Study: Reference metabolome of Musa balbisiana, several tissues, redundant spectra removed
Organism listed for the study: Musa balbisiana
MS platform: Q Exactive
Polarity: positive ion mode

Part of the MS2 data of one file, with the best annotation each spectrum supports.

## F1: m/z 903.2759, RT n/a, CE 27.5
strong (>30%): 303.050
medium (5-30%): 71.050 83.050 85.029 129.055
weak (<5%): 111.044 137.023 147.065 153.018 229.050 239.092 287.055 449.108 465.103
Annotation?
CC1OC(OCC2OC(Oc3c(-c4ccc(O)cc4)oc4cc(OC5OC(CO)C(O)C(O)C5OC5OC(C)C(O)C(O)C5O)cc(O)c4c3=O)C(O)C(O)C2O)C(O)C(O)C1O or a close isomer (C39H50O24, [M+H]+). Likely class: Flavonoids.
Peaks: m/z 303.050 C15H11O7+; m/z 129.055 C6H9O3+; m/z 111.044 C6H7O2+; m/z 85.029 C4H5O2+; m/z 83.050 C5H7O+; m/z 71.050 C4H7O+

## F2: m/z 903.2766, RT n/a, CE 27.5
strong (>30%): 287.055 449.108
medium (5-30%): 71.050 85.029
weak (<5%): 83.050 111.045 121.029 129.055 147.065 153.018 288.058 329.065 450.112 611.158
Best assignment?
[M+H]+ of C39H50O24; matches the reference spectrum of CC1OC(OCC2OC(Oc3c(-c4ccc(O)cc4)oc4cc(OC5OC(CO)C(O)C(O)C5OC5OC(C)C(O)C(O)C5O)cc(O)c4c3=O)C(O)C(O)C2O)C(O)C(O)C1O. No standard was run, so an isomer is possible.
Peaks: m/z 449.108 C21H21O11+; m/z 287.055 C15H11O6+; m/z 153.018 C7H5O4+; m/z 147.065 C6H11O4+; m/z 129.055 C6H9O3+; m/z 85.029 C4H5O2+; m/z 71.050 C4H7O+

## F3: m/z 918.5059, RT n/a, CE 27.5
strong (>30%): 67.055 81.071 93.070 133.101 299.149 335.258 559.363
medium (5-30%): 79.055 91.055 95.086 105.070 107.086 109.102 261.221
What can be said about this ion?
C45H76NO18+; most likely C45H72O18 as [M+NH4]+. No structure assigned.
Peaks: m/z 559.363 C33H51O7+; m/z 335.258 C21H35O3+; m/z 299.149 C15H23O6+; m/z 261.221 C18H29O+; m/z 133.101 C10H13+; m/z 109.102 C8H13+; m/z 107.086 C8H11+; m/z 105.070 C8H9+; m/z 95.086 C7H11+; m/z 93.070 C7H9+; m/z 91.055 C7H7+; m/z 81.071 C6H9+; m/z 79.055 C6H7+; m/z 67.055 C5H7+

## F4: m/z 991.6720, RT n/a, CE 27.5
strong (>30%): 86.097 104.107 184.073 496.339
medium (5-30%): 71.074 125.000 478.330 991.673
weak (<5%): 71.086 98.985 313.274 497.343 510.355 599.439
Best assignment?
Composition C48H101N2O14P2+; not identified further. Likely class: Glycerophospholipids.
Peaks: m/z 991.673 precursor; m/z 478.330 C24H49NO6P+; m/z 184.073 C5H15NO4P+; m/z 125.000 C2H6O4P+; m/z 104.107 C5H14NO+; m/z 86.097 C5H12N+

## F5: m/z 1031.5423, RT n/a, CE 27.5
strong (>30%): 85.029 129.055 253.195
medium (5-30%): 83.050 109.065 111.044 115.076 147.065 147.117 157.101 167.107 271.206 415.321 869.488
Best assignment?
Composition C51H83O21+; not identified further. Likely class: Steroids and steroid derivatives.
Chance of each structure: 0.29 Protodioscin, CC(CCC1(O)OC2CC3C4CC=C5CC(OC6OC(CO)C(OC7OC(C)C(O)C(O)C7O)C(O)C6OC6OC(C)C(O)C(O)C6O)CCC5(C)C4CCC3(C)C2C1C)COC1OC(CO)C(O)C(O)C1O as [M+H-H2O]+; 0.06 Pseudoprotodioscin, CC1=C(CCC(C)COC2OC(CO)C(O)C(O)C2O)OC2CC3C4CC=C5CC(OC6OC(CO)C(OC7OC(C)C(O)C(O)C7O)C(O)C6OC6OC(C)C(O)C(O)C6O)CCC5(C)C4CCC3(C)C12 as [M+H]+; 0.04 CC(CCC1(O)OC2CC3C4CC=C5CC(OC6OC(CO)C(O)C(OC7OC(C)C(O)C(O)C7O)C6OC6OC(C)C(O)C(O)C6O)CCC5(C)C4CCC3(C)C2C1C)COC1OC(CO)C(O)C(O)C1O as [M+H-H2O]+; 0.61 other
Peaks: m/z 415.321 C27H43O3+; m/z 271.206 C19H27O+; m/z 253.195 C19H25+; m/z 167.107 C10H15O2+; m/z 157.101 C12H13+; m/z 147.117 C11H15+; m/z 147.065 C6H11O4+; m/z 129.055 C6H9O3+; m/z 115.076 C6H11O2+; m/z 111.044 C6H7O2+; m/z 109.065 C7H9O+; m/z 85.029 C4H5O2+; m/z 83.050 C5H7O+

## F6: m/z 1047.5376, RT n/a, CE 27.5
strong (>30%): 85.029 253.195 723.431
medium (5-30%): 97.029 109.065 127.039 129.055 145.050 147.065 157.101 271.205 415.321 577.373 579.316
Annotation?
Composition C51H83O22+; not identified further. Likely class: Steroids and steroid derivatives.
Peaks: m/z 723.431 C39H63O12+; m/z 579.316 C31H47O10+; m/z 577.373 C33H53O8+; m/z 415.321 C27H43O3+; m/z 271.205 C19H27O+; m/z 253.195 C19H25+; m/z 157.101 C12H13+; m/z 147.065 C6H11O4+; m/z 145.050 C6H9O4+; m/z 129.055 C6H9O3+; m/z 127.039 C6H7O3+; m/z 109.065 C7H9O+; m/z 97.029 C5H5O2+; m/z 85.029 C4H5O2+

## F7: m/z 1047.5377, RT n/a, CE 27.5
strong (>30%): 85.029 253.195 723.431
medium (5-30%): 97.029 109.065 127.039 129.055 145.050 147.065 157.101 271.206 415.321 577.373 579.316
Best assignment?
Composition C51H83O22+; not identified further.
Peaks: m/z 723.431 C39H63O12+; m/z 579.316 C31H47O10+; m/z 577.373 C33H53O8+; m/z 415.321 C27H43O3+; m/z 271.206 C19H27O+; m/z 253.195 C19H25+; m/z 157.101 C12H13+; m/z 147.065 C6H11O4+; m/z 145.050 C6H9O4+; m/z 129.055 C6H9O3+; m/z 127.039 C6H7O3+; m/z 109.065 C7H9O+; m/z 97.029 C5H5O2+; m/z 85.029 C4H5O2+

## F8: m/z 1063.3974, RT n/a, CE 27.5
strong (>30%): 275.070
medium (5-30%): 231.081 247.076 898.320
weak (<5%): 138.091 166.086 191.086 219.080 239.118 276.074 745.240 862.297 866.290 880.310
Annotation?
Unknown.

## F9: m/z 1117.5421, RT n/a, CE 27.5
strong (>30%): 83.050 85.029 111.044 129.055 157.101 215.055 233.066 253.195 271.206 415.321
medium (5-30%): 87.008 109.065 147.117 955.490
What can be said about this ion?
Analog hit: Protodioscin | CC(CCC1(O)OC2CC3C4CC=C5CC(OC6OC(CO)C(OC7OC(C)C(O)C(O)C7O)C(O)C6OC6OC(C)C(O)C(O)C6O)CCC5(C)C4CCC3(C)C2C1C)COC1OC(CO)C(O)C(O)C1O | [M+H-H2O]+ | delta +86.0004 | +C3H2O3. That gives C54H85O24+. Suggests a malonyl group added. Treat the relationship as a lead only.
Peaks: m/z 955.490 C48H75O19+ (C6H10O5 lost); m/z 415.321 C27H43O3+; m/z 271.206 C19H27O+; m/z 253.195 C19H25+; m/z 233.066 C9H13O7+; m/z 215.055 C9H11O6+; m/z 157.101 C12H13+; m/z 147.117 C11H15+; m/z 129.055 C6H9O3+; m/z 111.044 C6H7O2+; m/z 109.065 C7H9O+; m/z 85.029 C4H5O2+; m/z 83.050 C5H7O+

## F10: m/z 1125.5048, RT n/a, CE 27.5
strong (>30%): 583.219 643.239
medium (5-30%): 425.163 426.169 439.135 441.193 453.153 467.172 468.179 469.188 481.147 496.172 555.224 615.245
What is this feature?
No confident match or formula.
